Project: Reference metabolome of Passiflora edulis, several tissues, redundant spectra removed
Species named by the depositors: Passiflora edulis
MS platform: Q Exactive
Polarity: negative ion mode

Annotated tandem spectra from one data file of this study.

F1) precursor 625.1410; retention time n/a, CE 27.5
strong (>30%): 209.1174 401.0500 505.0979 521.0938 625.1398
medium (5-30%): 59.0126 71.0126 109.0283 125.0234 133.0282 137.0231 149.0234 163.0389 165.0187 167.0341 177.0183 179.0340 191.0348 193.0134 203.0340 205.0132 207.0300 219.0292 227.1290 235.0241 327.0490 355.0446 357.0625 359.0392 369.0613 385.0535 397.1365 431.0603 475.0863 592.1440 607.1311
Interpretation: C27H20F3N8O7- fits the precursor and fragments; [M-H]- of C27H21F3N8O7. Structure not assigned.
Fragment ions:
625.1398: C27H20F3N8O7- (precursor)
607.1311: C27H18F3N8O6-
475.0863: C24H13F2N4O5-
207.0300: C10H7O5-
125.0234: C4H3N3O2-•
109.0283: C4H3N3O-•

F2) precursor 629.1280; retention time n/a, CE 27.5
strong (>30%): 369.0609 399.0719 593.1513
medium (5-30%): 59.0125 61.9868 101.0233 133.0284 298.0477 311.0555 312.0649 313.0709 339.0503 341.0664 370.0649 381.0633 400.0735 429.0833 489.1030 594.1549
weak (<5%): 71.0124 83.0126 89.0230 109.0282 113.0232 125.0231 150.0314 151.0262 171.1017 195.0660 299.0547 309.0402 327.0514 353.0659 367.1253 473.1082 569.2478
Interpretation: Composition C27H30ClO15-; not identified further. Confidence 0.95.
Fragment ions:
593.1513: C27H29O15-
429.0833: C21H17O10-
369.0609: C13H18ClO10-
341.0664: C18H13O7-
339.0503: C12H16ClO9-
327.0514: C17H11O7-
313.0709: C11H18ClO8-
311.0555: C11H16ClO8-

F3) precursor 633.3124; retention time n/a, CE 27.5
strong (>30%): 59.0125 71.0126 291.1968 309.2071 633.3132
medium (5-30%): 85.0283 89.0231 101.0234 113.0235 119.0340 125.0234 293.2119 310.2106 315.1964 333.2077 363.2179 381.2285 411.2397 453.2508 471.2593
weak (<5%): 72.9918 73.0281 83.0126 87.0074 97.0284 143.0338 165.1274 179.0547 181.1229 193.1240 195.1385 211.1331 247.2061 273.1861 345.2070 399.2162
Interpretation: C30H49O14-; most likely C30H50O14 as [M-H]-. No structure assigned. Confidence 0.95.
Fragment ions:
633.3132: C30H49O14- (precursor)
453.2508: C24H37O8-
411.2397: C22H35O7-
381.2285: C21H33O6-
363.2179: C21H31O5-
333.2077: C20H29O4-
315.1964: C20H27O3-
309.2071: C18H29O4-
293.2119: C18H29O3-
291.1968: C18H27O3-

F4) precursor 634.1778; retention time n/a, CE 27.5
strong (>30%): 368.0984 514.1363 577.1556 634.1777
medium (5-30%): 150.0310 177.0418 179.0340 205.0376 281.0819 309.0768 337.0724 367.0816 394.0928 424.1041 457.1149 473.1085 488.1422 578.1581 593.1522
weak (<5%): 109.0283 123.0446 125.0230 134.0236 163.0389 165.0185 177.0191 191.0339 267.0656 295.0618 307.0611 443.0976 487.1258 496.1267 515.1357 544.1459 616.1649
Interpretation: Best formula C32H23F2N9O4 as [M-H]-; not identified further.
Fragment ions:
634.1777: C32H22F2N9O4- (precursor)
593.1522: C30H19F2N8O4-
577.1556: C30H19F2N8O3-
515.1357: C28H17N7O4-•
514.1363: C28H14F2N9-
443.0976: C24H13F2N4O3-
309.0768: C11H10FN6O4-
307.0611: C11H8FN6O4-
177.0418: C7H5N4O2-
150.0310: C6H4N3O2-
123.0446: C7H7O2-
109.0283: C4H3N3O-•

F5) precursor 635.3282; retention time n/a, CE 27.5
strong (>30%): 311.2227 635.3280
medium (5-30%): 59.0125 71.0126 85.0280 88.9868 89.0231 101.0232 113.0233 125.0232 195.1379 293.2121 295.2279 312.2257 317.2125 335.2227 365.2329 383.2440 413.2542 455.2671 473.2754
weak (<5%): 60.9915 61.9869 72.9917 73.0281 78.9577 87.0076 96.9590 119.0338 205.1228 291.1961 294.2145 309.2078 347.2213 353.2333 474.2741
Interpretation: C30H51O14-; most likely C30H52O14 as [M-H]-. No structure assigned. Confidence 0.98.
Fragment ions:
635.3280: C30H51O14- (precursor)
473.2754: C24H41O9-
455.2671: C24H39O8-
413.2542: C22H37O7-
383.2440: C21H35O6-
335.2227: C20H31O4-
317.2125: C20H29O3-
311.2227: C18H31O4-
295.2279: C18H31O3-
293.2121: C18H29O3-

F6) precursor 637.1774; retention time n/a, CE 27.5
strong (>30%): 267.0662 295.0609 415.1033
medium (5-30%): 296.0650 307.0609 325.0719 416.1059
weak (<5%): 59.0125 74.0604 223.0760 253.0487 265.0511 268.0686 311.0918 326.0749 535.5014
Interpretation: C29H33O16-; most likely C27H30O14 as [M+CH3COO]-. No structure assigned. Confidence 0.94.
Fragment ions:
415.1033: C21H19O9-
325.0719: C18H13O6-
307.0609: C18H11O5-
295.0609: C17H11O5-
267.0662: C16H11O4-
Chance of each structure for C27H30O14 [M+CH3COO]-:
O=c1c(-c2ccc(OC3OC(CO)C(O)C(O)C3O)cc2)coc2c(C3OC(CO)C(O)C(O)C3O)c(O)ccc12, p=0.07
O=c1cc(-c2ccccc2)oc2c(C3OC(CO)C(O)C(O)C3O)c(OC3OC(CO)C(O)C(O)C3O)cc(O)c12, p=0.06
O=c1c(-c2ccc(O)cc2)coc2c(C3OC(CO)C(O)C(O)C3O)c(OC3OC(CO)C(O)C(O)C3O)ccc12 (in silico), p=0.05
not listed, p=0.82

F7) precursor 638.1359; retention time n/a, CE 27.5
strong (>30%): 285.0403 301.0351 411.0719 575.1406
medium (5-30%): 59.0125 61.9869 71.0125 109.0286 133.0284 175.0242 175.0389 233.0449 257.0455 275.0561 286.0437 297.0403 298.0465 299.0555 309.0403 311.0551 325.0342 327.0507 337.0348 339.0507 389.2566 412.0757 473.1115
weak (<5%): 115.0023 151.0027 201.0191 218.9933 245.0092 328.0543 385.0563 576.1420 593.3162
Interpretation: C27H28NO17-; most likely C27H29NO17 as [M-H]-. No structure assigned. Confidence 0.96.
Fragment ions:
411.0719: C21H15O9-
385.0563: C19H13O9-
309.0403: C17H9O6-
301.0351: C15H9O7-
297.0403: C16H9O6-
285.0403: C15H9O6-
275.0561: C14H11O6-
257.0455: C14H9O5-
175.0242: C6H7O6-

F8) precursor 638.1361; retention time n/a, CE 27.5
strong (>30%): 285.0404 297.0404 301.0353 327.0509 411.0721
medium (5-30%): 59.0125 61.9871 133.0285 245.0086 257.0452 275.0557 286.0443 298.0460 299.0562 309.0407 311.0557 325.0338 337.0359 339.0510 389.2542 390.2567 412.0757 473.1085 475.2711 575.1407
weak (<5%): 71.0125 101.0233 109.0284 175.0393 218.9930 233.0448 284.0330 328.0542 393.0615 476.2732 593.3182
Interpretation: C27H28NO17-; most likely C27H29NO17 as [M-H]-. No structure assigned. Confidence 0.96.
Fragment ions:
411.0721: C21H15O9-
393.0615: C21H13O8-
339.0510: C18H11O7-
327.0509: C17H11O7-
309.0407: C17H9O6-
301.0353: C15H9O7-
299.0562: C16H11O6-
297.0404: C16H9O6-
285.0404: C15H9O6-
275.0557: C14H11O6-
257.0452: C14H9O5-

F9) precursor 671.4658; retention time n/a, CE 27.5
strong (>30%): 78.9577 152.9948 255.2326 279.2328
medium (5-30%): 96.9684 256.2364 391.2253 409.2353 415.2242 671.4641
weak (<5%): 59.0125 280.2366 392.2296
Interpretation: phosphatidic acid; PA 16:0_18:2; C37H69O8P; [M-H]-.
Fragment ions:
671.4641: C37H68O8P- (precursor)
391.2253: C19H36O6P-
279.2328: C18H31O2-
255.2326: C16H31O2-

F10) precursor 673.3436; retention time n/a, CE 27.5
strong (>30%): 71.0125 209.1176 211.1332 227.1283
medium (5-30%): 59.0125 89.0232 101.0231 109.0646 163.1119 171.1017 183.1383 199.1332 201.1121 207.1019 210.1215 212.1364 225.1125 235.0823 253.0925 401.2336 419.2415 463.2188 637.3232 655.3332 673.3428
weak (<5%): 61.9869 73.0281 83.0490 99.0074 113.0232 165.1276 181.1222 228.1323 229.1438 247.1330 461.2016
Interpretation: Level 4: C33H45F3N8O4 | [M-H]-.
Fragment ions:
673.3428: C33H44F3N8O4- (precursor)
655.3332: C33H42F3N8O3-
637.3232: C33H40F3N8O2-
401.2336: C17H30FN6O4-
253.0925: C8H12F3N4O2-
235.0823: C8H10F3N4O-

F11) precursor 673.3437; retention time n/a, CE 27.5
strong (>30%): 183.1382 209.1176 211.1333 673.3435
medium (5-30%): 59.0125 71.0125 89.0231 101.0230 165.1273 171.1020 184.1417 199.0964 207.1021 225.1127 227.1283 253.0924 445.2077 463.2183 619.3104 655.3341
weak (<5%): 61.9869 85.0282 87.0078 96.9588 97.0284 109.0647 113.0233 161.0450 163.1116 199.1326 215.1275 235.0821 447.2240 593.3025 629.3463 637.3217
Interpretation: Best formula C33H45F3N8O4 as [M-H]-; not identified further.
Fragment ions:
673.3435: C33H44F3N8O4- (precursor)
655.3341: C33H42F3N8O3-
253.0924: C8H12F3N4O2-
235.0821: C8H10F3N4O-

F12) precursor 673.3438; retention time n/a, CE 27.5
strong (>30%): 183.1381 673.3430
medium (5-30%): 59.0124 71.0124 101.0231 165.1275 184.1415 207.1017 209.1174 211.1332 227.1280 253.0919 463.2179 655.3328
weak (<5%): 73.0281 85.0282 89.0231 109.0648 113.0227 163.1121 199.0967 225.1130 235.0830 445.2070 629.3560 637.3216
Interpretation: Formula C36H44F2N8O3 ([M-H]-), rings plus double bonds: 18. No structure assigned.
Fragment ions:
673.3430: C36H43F2N8O3- (precursor)
655.3328: C36H41F2N8O2-
629.3560: C35H43F2N8O-
253.0919: C11H11F2N4O-

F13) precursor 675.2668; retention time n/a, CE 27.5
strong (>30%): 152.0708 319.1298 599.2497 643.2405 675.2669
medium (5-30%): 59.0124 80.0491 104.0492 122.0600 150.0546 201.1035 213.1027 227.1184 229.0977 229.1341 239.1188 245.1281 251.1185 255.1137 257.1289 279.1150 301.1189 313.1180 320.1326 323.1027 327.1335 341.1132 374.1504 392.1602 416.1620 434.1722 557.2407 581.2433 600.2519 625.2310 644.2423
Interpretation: C35H39N4O10-; most likely C35H40N4O10 as [M-H]-. No structure assigned. Likely class: Tetrapyrroles and derivatives. Confidence 0.98.
Fragment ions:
675.2669: C35H39N4O10- (precursor)
643.2405: C34H35N4O9-
625.2310: C34H33N4O8-
581.2433: C33H33N4O6-
434.1722: C24H24N3O5-
416.1620: C24H22N3O4-
319.1298: C16H19N2O5-
279.1150: C17H15N2O2-
255.1137: C15H15N2O2-
251.1185: C16H15N2O-
239.1188: C15H15N2O-
229.0977: C13H13N2O2-
201.1035: C12H13N2O-
152.0708: C6H8N4O-•
122.0600: C5H6N4-•
Chance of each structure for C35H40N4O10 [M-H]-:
Ep-PxB-3, COC(=O)C1C(=O)c2c([nH]c(Cc3[nH]c(C=O)c(C)c3CCO)c2C)C1c1[nH]c(C=C2NC(=O)C(C(O)CO)=C2C)c(C)c1CCC(=O)O (in silico), p=0.18
not listed, p=0.82

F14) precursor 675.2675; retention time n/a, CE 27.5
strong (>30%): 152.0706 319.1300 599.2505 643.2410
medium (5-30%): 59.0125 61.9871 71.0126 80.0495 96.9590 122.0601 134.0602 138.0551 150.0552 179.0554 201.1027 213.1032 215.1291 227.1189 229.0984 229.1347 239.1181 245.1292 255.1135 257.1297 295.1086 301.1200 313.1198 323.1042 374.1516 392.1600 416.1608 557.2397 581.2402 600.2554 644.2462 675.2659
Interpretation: C35H39N4O10-; most likely C35H40N4O10 as [M-H]-. No structure assigned. Likely class: Tetrapyrroles and derivatives. Confidence 0.98.
Fragment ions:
675.2659: C35H39N4O10- (precursor)
643.2410: C34H35N4O9-
392.1600: C19H24N2O7-•
374.1516: C22H20N3O3-
323.1042: C18H15N2O4-
319.1300: C16H19N2O5-
313.1198: C17H17N2O4-
301.1200: C16H17N2O4-
295.1086: C17H15N2O3-
257.1297: C15H17N2O2-
255.1135: C15H15N2O2-
245.1292: C14H17N2O2-
229.1347: C14H17N2O-
229.0984: C13H13N2O2-
227.1189: C14H15N2O-
215.1291: C11H19O4-
213.1032: C13H13N2O-
152.0706: C6H8N4O-•
150.0552: C6H6N4O-•
122.0601: C5H6N4-•
Chance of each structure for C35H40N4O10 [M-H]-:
Ep-PxB-3, COC(=O)C1C(=O)c2c([nH]c(Cc3[nH]c(C=O)c(C)c3CCO)c2C)C1c1[nH]c(C=C2NC(=O)C(C(O)CO)=C2C)c(C)c1CCC(=O)O (in silico), p=0.18
not listed, p=0.82

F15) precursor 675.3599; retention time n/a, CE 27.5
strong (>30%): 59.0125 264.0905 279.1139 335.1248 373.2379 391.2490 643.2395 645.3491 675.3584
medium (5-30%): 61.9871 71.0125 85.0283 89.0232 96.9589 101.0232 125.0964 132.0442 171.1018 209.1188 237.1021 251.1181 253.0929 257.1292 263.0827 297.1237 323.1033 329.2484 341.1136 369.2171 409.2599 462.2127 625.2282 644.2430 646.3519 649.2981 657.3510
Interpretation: Precursor ion composition C33H46F3N8O4-; no structure assigned.
Fragment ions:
675.3584: C33H46F3N8O4- (precursor)
657.3510: C33H44F3N8O3-
645.3491: C32H44F3N8O3-
462.2127: C23H27F3N5O2-
409.2599: C22H32F3N4-
391.2490: C16H32FN6O4-
341.1136: C11H14FN8O4-
253.0929: C8H12F3N4O2-
251.1181: C9H12FN8-
237.1021: C8H10FN8-
209.1188: C12H17O3-

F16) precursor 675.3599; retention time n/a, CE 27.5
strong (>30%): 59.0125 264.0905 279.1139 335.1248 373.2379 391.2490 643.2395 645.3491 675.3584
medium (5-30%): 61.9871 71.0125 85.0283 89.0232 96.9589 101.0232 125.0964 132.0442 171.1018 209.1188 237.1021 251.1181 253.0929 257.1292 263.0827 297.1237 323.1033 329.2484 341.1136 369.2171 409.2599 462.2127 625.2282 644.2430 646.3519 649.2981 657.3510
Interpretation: Precursor ion composition C33H46F3N8O4-; no structure assigned.
Fragment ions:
675.3584: C33H46F3N8O4- (precursor)
657.3510: C33H44F3N8O3-
645.3491: C32H44F3N8O3-
462.2127: C23H27F3N5O2-
409.2599: C22H32F3N4-
391.2490: C16H32FN6O4-
341.1136: C11H14FN8O4-
253.0929: C8H12F3N4O2-
251.1181: C9H12FN8-
237.1021: C8H10FN8-
209.1188: C12H17O3-

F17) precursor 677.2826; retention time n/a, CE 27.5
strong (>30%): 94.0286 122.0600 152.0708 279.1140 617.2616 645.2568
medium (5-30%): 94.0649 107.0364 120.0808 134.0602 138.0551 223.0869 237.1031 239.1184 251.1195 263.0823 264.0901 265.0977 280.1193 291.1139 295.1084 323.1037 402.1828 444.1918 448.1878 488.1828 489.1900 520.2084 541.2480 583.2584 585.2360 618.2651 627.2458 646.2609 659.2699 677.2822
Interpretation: Composition C35H41N4O10-; not identified further. Likely class: Tetrapyrroles and derivatives. Confidence 0.97.
Fragment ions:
677.2822: C35H41N4O10- (precursor)
645.2568: C34H37N4O9-
627.2458: C34H35N4O8-
617.2616: C33H37N4O8-
585.2360: C32H33N4O7-
583.2584: C33H35N4O6-
520.2084: C28H30N3O7-
489.1900: C24H29N2O9-
488.1828: C27H26N3O6-
448.1878: C25H26N3O5-
444.1918: C23H28N2O7-•
402.1828: C24H24N3O3-
323.1037: C18H15N2O4-
291.1139: C18H15N2O2-
279.1140: C17H15N2O2-
264.0901: C16H12N2O2-•
263.0823: C16H11N2O2-
251.1195: C16H15N2O-
237.1031: C15H13N2O-
152.0708: C6H8N4O-•
138.0551: C5H6N4O-•
122.0600: C5H6N4-•
107.0364: C4H3N4-

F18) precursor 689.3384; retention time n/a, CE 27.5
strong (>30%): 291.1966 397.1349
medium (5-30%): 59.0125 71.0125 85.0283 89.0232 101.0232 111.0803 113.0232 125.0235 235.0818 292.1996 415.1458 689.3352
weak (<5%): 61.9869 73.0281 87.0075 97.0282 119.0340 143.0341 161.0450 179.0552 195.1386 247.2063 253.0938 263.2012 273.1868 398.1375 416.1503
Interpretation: Composition C33H53O15-; not identified further. Likely class: Fatty Acyls. Confidence 0.96.
Fragment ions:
689.3352: C33H53O15- (precursor)
415.1458: C15H27O13-
397.1349: C15H25O12-
291.1966: C18H27O3-
235.0818: C9H15O7-
195.1386: C12H19O2-
